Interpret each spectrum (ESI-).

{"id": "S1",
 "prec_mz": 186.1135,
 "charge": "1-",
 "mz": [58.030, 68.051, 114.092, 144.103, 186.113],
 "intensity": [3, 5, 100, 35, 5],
 "assignment": ["", "C4H6N- loss of C5H10O3", "C6H12NO- loss of C3H4O2", "C7H14NO2- loss of C2H2O", "C9H16NO3- precursor"]}
Result: Likely formula C9H17NO3 ([M-H]-, ion C9H16NO3-). Likely class: Carboxylic acids and derivatives. (p = 0.99). Collision energy 27.5.
Structure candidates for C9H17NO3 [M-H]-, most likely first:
- 3-[acetyl(butyl)amino]propanoic acid, CCCCN(CCC(=O)O)C(C)=O, p=0.49
- something else, p=0.51

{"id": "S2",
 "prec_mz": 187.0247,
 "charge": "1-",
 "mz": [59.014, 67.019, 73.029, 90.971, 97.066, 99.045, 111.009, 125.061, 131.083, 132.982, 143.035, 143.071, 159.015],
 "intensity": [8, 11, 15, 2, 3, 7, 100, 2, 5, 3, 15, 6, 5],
 "assignment": ["", "C4H3O- loss of C3H4O5", "", "", "", "C5H7O2- loss of C2O4", "C5H3O3- loss of C2H4O3", "", "", "", "C6H7O4- loss of CO2", "", ""]}
Result: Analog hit: Citric acid | O=C(O)CC(O)(CC(=O)O)C(=O)O | [M-H-H2O]- | delta +14.0157 | +CH2. That gives C7H7O6-. The link is tentative. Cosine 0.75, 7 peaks. Collision energy 27.5.

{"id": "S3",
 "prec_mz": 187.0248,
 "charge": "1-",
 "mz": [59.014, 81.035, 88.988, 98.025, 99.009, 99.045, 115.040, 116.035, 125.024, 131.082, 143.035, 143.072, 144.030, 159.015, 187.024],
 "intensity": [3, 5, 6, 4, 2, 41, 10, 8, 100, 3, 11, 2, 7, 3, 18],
 "assignment": ["", "C5H5O- loss of C2H2O5", "C2HO4- loss of C5H6O2", "", "", "C5H7O2- loss of C2O4", "C5H7O3- loss of C2O3", "", "C6H5O3- loss of CH2O3", "", "C6H7O4- loss of CO2", "", "", "", "C7H7O6- precursor"]}
Result: Likely formula C7H8O6 ([M-H]-, ion C7H7O6-). (p = 0.97). Collision energy 27.5.

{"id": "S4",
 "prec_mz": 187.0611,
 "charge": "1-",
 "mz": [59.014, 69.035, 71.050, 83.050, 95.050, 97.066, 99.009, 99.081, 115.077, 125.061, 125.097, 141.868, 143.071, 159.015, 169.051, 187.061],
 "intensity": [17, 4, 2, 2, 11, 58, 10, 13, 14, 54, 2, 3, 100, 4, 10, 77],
 "assignment": ["C2H3O2- loss of C6H8O3", "", "", "", "C6H7O- loss of C2H4O4", "C6H9O- loss of C2H2O4", "C4H3O3- loss of C4H8O2", "C6H11O- loss of C2O4", "C6H11O2- loss of C2O3", "C7H9O2- loss of CH2O3", "", "", "C7H11O3- loss of CO2", "", "C8H9O4- loss of H2O", "C8H11O5- precursor"]}
Result: Likely formula C8H12O5 ([M-H]-, ion C8H11O5-). (p = 0.96). Collision energy 27.5.

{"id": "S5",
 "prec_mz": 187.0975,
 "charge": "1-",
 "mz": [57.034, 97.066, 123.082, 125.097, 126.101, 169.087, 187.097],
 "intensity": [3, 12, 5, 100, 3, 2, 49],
 "assignment": ["C3H5O- loss of C6H10O3", "C6H9O- loss of C3H6O3", "C8H11O- loss of CH2O2 + H2O", "C8H13O- loss of CH2O3", "", "C9H13O3- loss of H2O", "C9H15O4- precursor"]}
Result: [M-H]-, C9H16O4, O=C(O)CCCCCCCC(=O)O, Azelaic acid [level 2] Lipid shorthand: FA 9:1;O2. Stereochemistry is not determined. Class: Lipids and lipid-like molecules > Fatty Acyls. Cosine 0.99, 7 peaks. Collision energy 27.5.

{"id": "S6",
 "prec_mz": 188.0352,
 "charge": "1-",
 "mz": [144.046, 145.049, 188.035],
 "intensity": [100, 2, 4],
 "assignment": ["C9H6NO- loss of CO2", "", "C10H6NO3- precursor"]}
Result: Likely formula C10H7NO3 ([M-H]-, ion C10H6NO3-). (p = 0.99). Collision energy 27.5.
Structure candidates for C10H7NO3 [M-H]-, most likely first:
- Kynurenic acid, O=C(O)c1cc(=O)c2ccccc2[nH]1, p=0.36
- 4-oxo-1H-quinoline-3-carboxylic acid, O=C(O)c1cnc2ccccc2c1O, p=0.04
- something else, p=0.60

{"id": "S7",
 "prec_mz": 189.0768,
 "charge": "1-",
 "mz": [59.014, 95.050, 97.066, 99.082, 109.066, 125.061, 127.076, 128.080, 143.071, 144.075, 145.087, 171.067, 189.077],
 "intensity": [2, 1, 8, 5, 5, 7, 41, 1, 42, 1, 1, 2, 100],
 "assignment": ["C2H3O2- loss of C6H10O3", "", "C6H9O- loss of C2H4O4", "C6H11O- loss of C2H2O4", "C7H9O- loss of CH4O4", "C7H9O2- loss of CH2O2 + H2O", "C7H11O2- loss of CH2O3", "", "C7H11O3- loss of CH2O2", "", "", "C8H11O4- loss of H2O", "C8H13O5- precursor"]}
Result: The ion is C8H13O5-. (p = 1.00). Collision energy 27.5.

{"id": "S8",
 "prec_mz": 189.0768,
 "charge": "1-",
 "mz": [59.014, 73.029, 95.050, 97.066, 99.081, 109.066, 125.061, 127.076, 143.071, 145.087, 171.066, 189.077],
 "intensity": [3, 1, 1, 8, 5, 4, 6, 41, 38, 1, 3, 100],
 "assignment": ["C2H3O2- loss of C6H10O3", "", "", "C6H9O- loss of C2H4O4", "C6H11O- loss of C2H2O4", "C7H9O- loss of CH4O4", "C7H9O2- loss of CH2O2 + H2O", "C7H11O2- loss of CH2O3", "C7H11O3- loss of CH2O2", "", "C8H11O4- loss of H2O", "C8H13O5- precursor"]}
Result: The ion is C8H13O5-. (p = 1.00). Collision energy 27.5.

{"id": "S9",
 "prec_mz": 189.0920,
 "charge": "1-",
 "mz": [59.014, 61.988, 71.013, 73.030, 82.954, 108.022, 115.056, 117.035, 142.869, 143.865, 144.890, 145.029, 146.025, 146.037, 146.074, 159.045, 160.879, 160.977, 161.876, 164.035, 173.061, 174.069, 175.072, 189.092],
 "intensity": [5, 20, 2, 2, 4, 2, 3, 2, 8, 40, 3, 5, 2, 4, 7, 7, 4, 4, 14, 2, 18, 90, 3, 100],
 "assignment": ["C2H3O2- loss of C10H10", "", "", "", "", "", "", "", "", "", "", "C9H5O2- loss of C3H8", "", "", "", "C10H7O2- loss of C2H6", "", "", "", "", "C11H9O2- loss of CH4", "C11H10O2-•", "", "C12H13O2- precursor"]}
Result: The ion is C12H13O2-. (p = 0.96). Collision energy 27.5.

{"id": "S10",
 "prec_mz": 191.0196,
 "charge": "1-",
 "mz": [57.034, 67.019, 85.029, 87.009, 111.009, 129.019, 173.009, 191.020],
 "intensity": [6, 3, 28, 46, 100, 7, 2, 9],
 "assignment": ["C3H5O- loss of C3H2O6", "", "C4H5O2- loss of C2H2O5", "C3H3O3- loss of C3H4O4", "C5H3O3- loss of CH4O4", "C5H5O4- loss of CH2O3", "C6H5O6- loss of H2O", "C6H7O7- precursor"]}
Result: Level 2: Citric acid | C6H8O7 | [M-H]- | O=C(O)CC(O)(CC(=O)O)C(=O)O. Belongs to Organic acids and derivatives / Carboxylic acids and derivatives. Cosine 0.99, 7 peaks. Collision energy 27.5.

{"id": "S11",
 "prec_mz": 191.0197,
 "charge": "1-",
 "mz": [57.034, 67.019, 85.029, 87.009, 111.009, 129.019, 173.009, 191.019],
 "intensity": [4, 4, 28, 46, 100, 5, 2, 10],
 "assignment": ["C3H5O- loss of C3H2O6", "", "C4H5O2- loss of C2H2O5", "C3H3O3- loss of C3H4O4", "C5H3O3- loss of CH4O4", "C5H5O4- loss of CH2O3", "C6H5O6- loss of H2O", "C6H7O7- precursor"]}
Result: Level 2: Citric acid | C6H8O7 | [M-H]- | O=C(O)CC(O)(CC(=O)O)C(=O)O. Compound class: Carboxylic acids and derivatives. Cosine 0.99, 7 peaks. Collision energy 27.5.

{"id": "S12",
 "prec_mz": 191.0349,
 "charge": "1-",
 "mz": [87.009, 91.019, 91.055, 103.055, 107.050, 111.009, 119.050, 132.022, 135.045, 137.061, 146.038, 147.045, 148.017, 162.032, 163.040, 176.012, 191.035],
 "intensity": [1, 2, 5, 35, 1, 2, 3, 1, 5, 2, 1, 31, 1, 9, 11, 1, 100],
 "assignment": ["", "", "C7H7- loss of C3O4", "C8H7- loss of C2O4", "C7H7O- loss of C3O3", "", "C8H7O- loss of C2O3", "", "C8H7O2- loss of C2O2", "", "", "C9H7O2- loss of CO2", "", "", "C9H7O3- loss of CO", "", "C10H7O4- precursor"]}
Result: Level 3: related to the [M-H]- ion of 5,7-dihydroxy-2H-chromen-2-one, O=c1ccc2c(O)cc(O)cc2o1, with +CH2 (+14.0157 Da). Likely C10H8O4, observed as [M-H]-. The scaffold is a hypothesis. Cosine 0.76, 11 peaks. Collision energy 27.5.

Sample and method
Study organism: Ardisia japonica
Mass spectrometer: Q Exactive
Data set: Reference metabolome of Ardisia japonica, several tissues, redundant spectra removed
